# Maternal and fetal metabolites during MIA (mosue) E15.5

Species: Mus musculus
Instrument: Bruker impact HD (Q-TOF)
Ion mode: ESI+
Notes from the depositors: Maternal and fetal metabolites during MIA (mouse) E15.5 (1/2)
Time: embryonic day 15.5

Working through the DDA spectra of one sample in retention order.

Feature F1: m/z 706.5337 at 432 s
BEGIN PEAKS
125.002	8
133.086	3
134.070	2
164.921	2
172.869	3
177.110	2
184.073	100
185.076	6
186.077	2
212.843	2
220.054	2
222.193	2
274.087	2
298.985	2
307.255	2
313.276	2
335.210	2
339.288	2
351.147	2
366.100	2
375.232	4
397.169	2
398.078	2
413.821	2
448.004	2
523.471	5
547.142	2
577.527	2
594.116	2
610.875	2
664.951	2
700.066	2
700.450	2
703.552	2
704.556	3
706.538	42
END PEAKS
Lipid: PC 30:0 (C38H76NO8P, [M+H]+).
Peak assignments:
  706.538 = C38H77NO8P+ (precursor)
  523.471 = C33H63O4+ (C5H14NO4P lost)
  184.073 = C5H15NO4P+

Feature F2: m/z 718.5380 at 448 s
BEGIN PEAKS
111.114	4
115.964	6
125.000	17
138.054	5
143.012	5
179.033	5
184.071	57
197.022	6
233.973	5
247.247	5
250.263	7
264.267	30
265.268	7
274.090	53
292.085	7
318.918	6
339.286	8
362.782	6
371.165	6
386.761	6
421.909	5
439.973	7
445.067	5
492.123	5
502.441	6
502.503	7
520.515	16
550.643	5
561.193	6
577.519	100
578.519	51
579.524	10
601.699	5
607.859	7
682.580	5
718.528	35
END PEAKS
Ion formula C39H77NO8P+; adduct and structure open.
Peak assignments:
  718.528 = C39H77NO8P+ (precursor)
  577.519 = C37H69O4+ (C2H8NO4P lost)
  502.441 = C29H60NO5+
  339.286 = C21H39O3+
  264.267 = C18H34N+
  184.071 = C5H15NO4P+
  179.033 = C9H7O4+
  138.054 = C7H8NO2+
  125.000 = C2H6O4P+

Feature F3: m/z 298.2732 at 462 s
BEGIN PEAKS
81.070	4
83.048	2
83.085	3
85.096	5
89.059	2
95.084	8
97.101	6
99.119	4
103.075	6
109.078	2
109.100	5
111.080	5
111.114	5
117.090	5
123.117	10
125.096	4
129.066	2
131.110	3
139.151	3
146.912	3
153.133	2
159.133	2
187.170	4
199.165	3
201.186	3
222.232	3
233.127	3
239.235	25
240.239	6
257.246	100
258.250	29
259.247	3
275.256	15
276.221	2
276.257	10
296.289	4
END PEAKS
Ion formula C18H36NO2+; adduct and structure open.
Peak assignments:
  257.246 = C16H33O2+ (C2H3N lost)
  239.235 = C16H31O+ (C2H5NO lost)
  123.117 = C9H15+ (C9H21NO2 lost)
  117.090 = C6H13O2+ (C12H23N lost)
  111.080 = C7H11O+ (C11H25NO lost)
  109.100 = C8H13+ (C10H23NO2 lost)
  103.075 = C5H11O2+ (C13H25N lost)
  97.101 = C7H13+
  95.084 = C7H11+
  81.070 = C6H9+

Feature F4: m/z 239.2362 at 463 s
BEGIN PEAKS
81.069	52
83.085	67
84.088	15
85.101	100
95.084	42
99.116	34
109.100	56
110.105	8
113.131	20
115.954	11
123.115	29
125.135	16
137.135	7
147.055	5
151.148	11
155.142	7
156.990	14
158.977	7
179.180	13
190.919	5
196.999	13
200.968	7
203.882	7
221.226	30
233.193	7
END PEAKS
Ion formula C16H31O+; adduct and structure open. May be an in-source fragment.
Peak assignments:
  221.226 = C16H29+ (H2O lost)
  155.142 = C10H19O+ (C6H12 lost)
  151.148 = C11H19+ (C5H12O lost)
  123.115 = C9H15+ (C7H16O lost)
  113.131 = C8H17+ (C8H14O lost)
  109.100 = C8H13+ (C8H18O lost)
  99.116 = C7H15+ (C9H16O lost)
  95.084 = C7H11+ (C9H20O lost)
  85.101 = C6H13+ (C10H18O lost)
  83.085 = C6H11+ (C10H20O lost)
  81.069 = C6H9+ (C10H22O lost)

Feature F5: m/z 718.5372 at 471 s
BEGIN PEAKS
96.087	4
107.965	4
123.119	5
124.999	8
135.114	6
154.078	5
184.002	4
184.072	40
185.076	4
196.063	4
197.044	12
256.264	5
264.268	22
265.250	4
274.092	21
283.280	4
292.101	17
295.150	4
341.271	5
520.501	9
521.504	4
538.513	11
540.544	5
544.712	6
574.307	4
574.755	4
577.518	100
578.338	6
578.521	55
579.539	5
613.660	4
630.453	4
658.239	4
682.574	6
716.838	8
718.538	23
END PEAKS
Ion formula C39H77NO8P+; adduct and structure open.
Peak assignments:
  718.538 = C39H77NO8P+ (precursor)
  578.521 = C33H73NO4P+ (C6H4O4 lost)
  577.518 = C37H69O4+ (C2H8NO4P lost)
  538.513 = C34H68NO3+ (C5H9O5P lost)
  264.268 = C18H34N+
  197.044 = C9H9O5+
  184.072 = C5H15NO4P+
  124.999 = C2H6O4P+

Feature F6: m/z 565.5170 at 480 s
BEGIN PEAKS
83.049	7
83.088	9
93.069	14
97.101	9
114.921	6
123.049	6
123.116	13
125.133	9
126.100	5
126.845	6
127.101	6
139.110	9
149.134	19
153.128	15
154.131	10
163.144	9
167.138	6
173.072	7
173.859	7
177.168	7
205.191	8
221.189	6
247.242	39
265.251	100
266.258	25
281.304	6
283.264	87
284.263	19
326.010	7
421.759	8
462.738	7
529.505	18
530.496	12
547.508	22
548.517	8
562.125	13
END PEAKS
Ion formula C36H69O4+; adduct and structure open.
Peak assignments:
  547.508 = C36H67O3+ (H2O lost)
  283.264 = C18H35O2+
  265.251 = C18H33O+
  247.242 = C18H31+
  221.189 = C15H25O+
  153.128 = C10H17O+
  123.116 = C9H15+
  97.101 = C7H13+
  93.069 = C7H9+
  83.049 = C5H7O+

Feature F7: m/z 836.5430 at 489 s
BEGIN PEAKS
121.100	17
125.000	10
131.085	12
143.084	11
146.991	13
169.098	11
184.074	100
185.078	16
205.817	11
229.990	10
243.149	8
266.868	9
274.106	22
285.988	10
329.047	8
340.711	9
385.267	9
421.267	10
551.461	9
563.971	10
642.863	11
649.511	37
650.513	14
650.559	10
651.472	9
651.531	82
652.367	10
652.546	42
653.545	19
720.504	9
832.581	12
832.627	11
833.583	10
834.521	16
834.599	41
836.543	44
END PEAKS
phosphatidylserine; PS 40:6; C46H78NO10P; [M+H]+.
Peak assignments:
  836.543 = C46H79NO10P+ (precursor)
  653.545 = C43H73O4+ (C3H6NO6P lost)
  652.546 = C39H74NO6+ (C7H5O4P lost)
  551.461 = C34H63O5+
  421.267 = C21H42O6P+
  274.106 = C15H16NO4+
  169.098 = C6H18O3P+
  146.991 = C4H3O6+
  143.084 = C11H11+
  131.085 = C10H11+
  121.100 = C9H13+

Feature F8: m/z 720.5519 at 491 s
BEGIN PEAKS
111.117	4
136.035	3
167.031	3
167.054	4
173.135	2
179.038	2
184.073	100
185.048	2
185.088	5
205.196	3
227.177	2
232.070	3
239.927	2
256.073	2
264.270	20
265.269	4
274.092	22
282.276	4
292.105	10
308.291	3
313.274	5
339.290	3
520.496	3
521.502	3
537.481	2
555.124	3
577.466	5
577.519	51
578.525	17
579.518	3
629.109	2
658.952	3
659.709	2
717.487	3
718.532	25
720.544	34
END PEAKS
[M+H]+ of PC 31:0, C39H78NO8P (rule-based lipid annotation).
Peak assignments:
  720.544 = C39H79NO8P+ (precursor)
  577.519 = C37H69O4+ (C2H10NO4P lost)
  282.276 = C18H36NO+
  184.073 = C5H15NO4P+
  111.117 = C8H15+

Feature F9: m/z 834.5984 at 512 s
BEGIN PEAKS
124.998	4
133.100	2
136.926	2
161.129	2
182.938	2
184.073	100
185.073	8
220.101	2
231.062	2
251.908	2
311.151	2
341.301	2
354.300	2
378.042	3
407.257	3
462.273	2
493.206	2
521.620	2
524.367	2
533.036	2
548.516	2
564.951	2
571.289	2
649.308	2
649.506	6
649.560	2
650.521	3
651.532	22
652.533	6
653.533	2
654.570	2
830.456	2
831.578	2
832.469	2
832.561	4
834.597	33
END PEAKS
Fragments are those of a phosphatidylcholine. Mass fits PC 40:6, C48H84NO8P, as [M+H]+. Sum composition; the individual chains are not resolved.
Peak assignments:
  834.597 = C48H85NO8P+ (precursor)
  184.073 = C5H15NO4P+

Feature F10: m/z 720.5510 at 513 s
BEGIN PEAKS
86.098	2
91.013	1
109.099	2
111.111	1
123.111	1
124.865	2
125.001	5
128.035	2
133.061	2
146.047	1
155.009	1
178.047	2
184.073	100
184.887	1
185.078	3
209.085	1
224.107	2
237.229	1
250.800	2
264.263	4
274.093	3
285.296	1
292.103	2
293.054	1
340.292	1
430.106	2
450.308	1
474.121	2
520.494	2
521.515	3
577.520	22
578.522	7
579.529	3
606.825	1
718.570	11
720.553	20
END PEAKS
[M+H]+ of PC 31:0, C39H78NO8P (rule-based lipid annotation).
Peak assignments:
  720.553 = C39H79NO8P+ (precursor)
  184.073 = C5H15NO4P+

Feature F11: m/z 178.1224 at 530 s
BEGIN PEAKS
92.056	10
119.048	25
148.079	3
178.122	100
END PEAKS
Ion formula C11H16NO+; adduct and structure open.
Peak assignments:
  178.122 = C11H16NO+ (precursor)
  119.048 = C8H7O+ (C3H9N lost)

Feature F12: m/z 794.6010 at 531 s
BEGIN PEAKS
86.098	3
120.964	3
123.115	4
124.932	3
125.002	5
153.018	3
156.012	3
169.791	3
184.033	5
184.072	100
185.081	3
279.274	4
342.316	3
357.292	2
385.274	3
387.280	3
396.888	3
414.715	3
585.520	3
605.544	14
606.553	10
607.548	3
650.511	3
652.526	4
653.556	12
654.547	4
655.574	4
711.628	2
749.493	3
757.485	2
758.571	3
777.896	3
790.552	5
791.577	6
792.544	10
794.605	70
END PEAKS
Lipid: PC O-38:5 (C46H84NO7P, [M+H]+). Only the total of carbons and double bonds is known.
Peak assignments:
  794.605 = C46H85NO7P+ (precursor)
  606.553 = C35H77NO4P+ (C11H8O3 lost)
  605.544 = C39H73O4+ (C7H12NO3P lost)
  184.072 = C5H15NO4P+
  123.115 = C9H15+

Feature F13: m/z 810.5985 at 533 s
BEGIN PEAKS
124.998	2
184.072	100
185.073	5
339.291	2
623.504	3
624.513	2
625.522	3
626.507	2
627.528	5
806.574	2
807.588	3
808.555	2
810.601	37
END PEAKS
Lipid: PC 38:4 (C46H84NO8P, [M+H]+). Only the total of carbons and double bonds is known.
Peak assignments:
  810.601 = C46H85NO8P+ (precursor)
  627.528 = C41H71O4+ (C5H14NO4P lost)
  184.072 = C5H15NO4P+

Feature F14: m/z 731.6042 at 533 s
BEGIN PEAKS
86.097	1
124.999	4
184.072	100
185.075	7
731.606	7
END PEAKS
Ion formula C41H84N2O6P+; adduct and structure open.
Peak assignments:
  731.606 = C41H84N2O6P+ (precursor)
  184.072 = C5H15NO4P+
  124.999 = C2H6O4P+

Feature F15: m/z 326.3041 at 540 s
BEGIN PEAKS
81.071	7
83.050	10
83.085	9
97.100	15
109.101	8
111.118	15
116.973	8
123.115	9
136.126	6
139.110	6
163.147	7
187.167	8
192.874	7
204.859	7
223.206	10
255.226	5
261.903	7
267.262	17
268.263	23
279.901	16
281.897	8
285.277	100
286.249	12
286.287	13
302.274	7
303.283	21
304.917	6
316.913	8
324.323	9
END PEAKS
Ion formula C20H40NO2+; adduct and structure open.
Peak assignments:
  285.277 = C18H37O2+ (C2H3N lost)
  268.263 = C17H34NO+ (C3H6O lost)
  187.167 = C11H23O2+ (C9H17N lost)
  163.147 = C12H19+ (C8H21NO2 lost)
  139.110 = C9H15O+ (C11H25NO lost)
  123.115 = C9H15+
  109.101 = C8H13+
  97.100 = C7H13+
  83.085 = C6H11+

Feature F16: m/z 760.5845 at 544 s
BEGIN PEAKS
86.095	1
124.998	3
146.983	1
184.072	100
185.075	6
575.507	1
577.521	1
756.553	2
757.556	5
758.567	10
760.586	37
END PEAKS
phosphatidylcholine; PC 34:1; C42H82NO8P; [M+H]+.
Peak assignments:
  760.586 = C42H83NO8P+ (precursor)
  184.072 = C5H15NO4P+

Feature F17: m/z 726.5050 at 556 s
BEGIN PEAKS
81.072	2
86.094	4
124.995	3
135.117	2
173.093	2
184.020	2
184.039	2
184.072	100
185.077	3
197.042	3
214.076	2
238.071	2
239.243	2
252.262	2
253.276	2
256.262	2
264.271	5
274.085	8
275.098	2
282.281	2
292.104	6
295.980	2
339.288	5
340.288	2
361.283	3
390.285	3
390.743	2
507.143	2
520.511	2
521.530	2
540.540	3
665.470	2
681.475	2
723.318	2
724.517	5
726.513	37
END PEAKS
phosphatidylcholine; PC 32:4; C40H72NO8P; [M+H]+.
Peak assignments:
  339.288 = C21H39O3+
  274.085 = C18H12NO2+
  184.072 = C5H15NO4P+

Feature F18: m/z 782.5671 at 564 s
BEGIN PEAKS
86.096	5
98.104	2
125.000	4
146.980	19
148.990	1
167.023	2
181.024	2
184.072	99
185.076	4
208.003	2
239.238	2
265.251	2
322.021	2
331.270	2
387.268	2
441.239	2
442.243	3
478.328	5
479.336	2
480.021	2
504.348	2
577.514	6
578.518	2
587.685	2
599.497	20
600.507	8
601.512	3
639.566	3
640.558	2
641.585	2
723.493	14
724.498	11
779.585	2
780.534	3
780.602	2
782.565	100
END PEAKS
Ion formula C42H82NNaO8P+; adduct and structure open.
Peak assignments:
  782.565 = C42H82NNaO8P+ (precursor)
  723.493 = C39H73NaO8P+ (C3H9N lost)
  478.328 = C24H49NO6P+
  146.980 = C2H5NaO4P+
  86.096 = C5H12N+
